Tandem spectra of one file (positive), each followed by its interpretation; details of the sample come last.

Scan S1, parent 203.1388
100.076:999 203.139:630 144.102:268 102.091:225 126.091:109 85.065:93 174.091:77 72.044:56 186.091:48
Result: Ion formula C9H19N2O3+; adduct and structure open. Class: Carboxylic acids and derivatives. Collision energy 30.
Peak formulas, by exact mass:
  72.044 = C3H6NO+
  85.065 = C5H9O+
  100.076 = C5H10NO+
  102.091 = C5H12NO+
  126.091 = C7H12NO+ (C2H7NO2 lost)
  144.102 = C7H14NO2+ (C2H5NO lost)
  203.139 = precursor

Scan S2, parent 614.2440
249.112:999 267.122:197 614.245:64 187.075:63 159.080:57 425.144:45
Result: C28H40NO14+; most likely C28H36O14 as [M+NH4]+. No structure assigned. Class: Lignan glycosides. Collision energy 30.
Peak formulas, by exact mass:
  159.080 = C11H11O+
  187.075 = C12H11O2+
  249.112 = C14H17O4+
  267.122 = C14H19O5+
  425.144 = C20H25O10+
  614.245 = precursor

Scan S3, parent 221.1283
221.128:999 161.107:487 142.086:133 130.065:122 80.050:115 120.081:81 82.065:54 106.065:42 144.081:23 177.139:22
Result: Ion formula C12H17N2O2+; adduct and structure open. Class: Pyridines and derivatives. Collision energy 30.
Peak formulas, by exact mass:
  80.050 = C5H6N+
  82.065 = C5H8N+
  106.065 = C7H8N+
  120.081 = C8H10N+
  130.065 = C9H8N+ (C3H9NO2 lost)
  142.086 = C7H12NO2+ (C5H5N lost)
  144.081 = C10H10N+ (C2H7NO2 lost)
  161.107 = C10H13N2+ (C2H4O2 lost)
  177.139 = C11H17N2+ (CO2 lost)
  221.128 = precursor
